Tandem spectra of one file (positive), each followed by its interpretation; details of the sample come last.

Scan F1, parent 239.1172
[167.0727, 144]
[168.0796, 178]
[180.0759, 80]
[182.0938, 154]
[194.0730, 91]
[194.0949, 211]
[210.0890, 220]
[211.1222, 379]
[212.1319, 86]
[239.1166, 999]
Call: Best ion formula, uncertain: C15H15N2O+. Estimated probability 0.88. RT 2.5 min.
Fragment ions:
- m/z 168.0796 C12H10N+
- m/z 182.0938 C13H12N+
- m/z 194.0949 C14H12N+
- m/z 210.0890 C14H12NO+
- m/z 211.1222 C14H15N2+
- m/z 239.1166 C15H15N2O+ precursor

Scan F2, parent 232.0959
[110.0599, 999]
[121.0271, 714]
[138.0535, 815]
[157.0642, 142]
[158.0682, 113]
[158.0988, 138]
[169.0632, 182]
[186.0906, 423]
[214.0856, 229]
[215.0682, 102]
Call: Ion C13H14NO3+, likely [M+H]+ of C13H13NO3; structure open. Estimated probability 0.92. RT 3.0 min.
Fragment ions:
- m/z 110.0599 C6H8NO+
- m/z 121.0271 C7H5O2+
- m/z 138.0535 C7H8NO2+
- m/z 157.0642 C11H9O+
- m/z 169.0632 C12H9O+
- m/z 186.0906 C12H12NO+
- m/z 214.0856 C13H12NO2+
- m/z 215.0682 C13H11O3+
Chance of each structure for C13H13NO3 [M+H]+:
- O=C1NCCC=C1CC(=O)c1ccc(O)cc1 (0.33)
- O=C1OC(c2ccc(O)cc2)C2=C1NCCC2 (0.03)
- something else (0.64)

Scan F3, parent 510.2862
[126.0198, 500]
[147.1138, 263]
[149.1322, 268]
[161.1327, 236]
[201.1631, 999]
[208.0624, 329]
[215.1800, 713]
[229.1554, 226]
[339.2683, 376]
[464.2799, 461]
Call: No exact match. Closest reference: Taurodeoxycholic acid, CC(CCC(=O)NCCS(=O)(=O)O)C1CCC2C3CCC4CC(O)CCC4(C)C3CC(O)C12C ([M+H-H2O]+ 482.2935), shifted by +27.9949 (+CO). (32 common, 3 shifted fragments) That gives C27H44NO6S+. The link is tentative. RT 5.3 min.
Fragment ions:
- m/z 126.0198 C2H8NO3S+
- m/z 149.1322 C11H17+
- m/z 161.1327 C12H17+
- m/z 201.1631 C15H21+
- m/z 208.0624 C7H14NO4S+
- m/z 229.1554 C16H21O+
- m/z 464.2799 C26H42NO4S+

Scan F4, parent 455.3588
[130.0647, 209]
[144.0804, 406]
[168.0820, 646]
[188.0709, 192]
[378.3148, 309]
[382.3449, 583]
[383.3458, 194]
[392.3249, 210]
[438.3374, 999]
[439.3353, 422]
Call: Ion C29H47N2O2+, likely [M+H]+ of C29H46N2O2; structure open. Estimated probability 0.93. RT 6.8 min.
Fragment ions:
- m/z 130.0647 C9H8N+
- m/z 144.0804 C10H10N+
- m/z 188.0709 C11H10NO2+
- m/z 378.3148 C27H40N+
- m/z 382.3449 C27H44N+
- m/z 438.3374 C29H44NO2+
Chance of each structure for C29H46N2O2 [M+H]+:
- CCCCCCCCCCCCCCCCCC1NC(C(=O)O)Cc2c1[nH]c1ccccc21 (in silico) (0.20)
- something else (0.80)

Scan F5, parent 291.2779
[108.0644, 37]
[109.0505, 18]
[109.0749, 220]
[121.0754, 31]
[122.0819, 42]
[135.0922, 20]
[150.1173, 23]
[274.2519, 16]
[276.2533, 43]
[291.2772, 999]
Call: Composition C19H35N2+; not identified further. Estimated probability 0.99. RT 8.2 min.
Fragment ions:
- m/z 109.0749 C6H9N2+
- m/z 121.0754 C7H9N2+
- m/z 135.0922 C8H11N2+
- m/z 274.2519 C19H32N+
- m/z 291.2772 C19H35N2+ precursor

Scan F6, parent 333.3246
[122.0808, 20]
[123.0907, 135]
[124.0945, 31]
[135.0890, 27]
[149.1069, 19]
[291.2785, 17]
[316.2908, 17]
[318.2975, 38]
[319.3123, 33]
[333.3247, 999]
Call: Composition C22H41N2+; not identified further. Estimated probability 0.97. RT 8.9 min.
Fragment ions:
- m/z 123.0907 C7H11N2+
- m/z 149.1069 C9H13N2+
- m/z 291.2785 C19H35N2+
- m/z 319.3123 C21H39N2+
- m/z 333.3247 C22H41N2+ precursor
Chance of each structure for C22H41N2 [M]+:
- N,N-dimethyl-1-pentadecylpyridin-1-ium-4-amine, CCCCCCCCCCCCCCC[n+]1ccc(N(C)C)cc1 (0.11)
- something else (0.89)

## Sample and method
Source given for the study: animalia
Instrument: maXis
Preparation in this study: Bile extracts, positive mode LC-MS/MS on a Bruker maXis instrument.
Method: positive mode LC-MS/MS, maXis
Material: bile
Study: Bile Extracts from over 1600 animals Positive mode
Tags: Bile Acids, Animals, Bile Salts
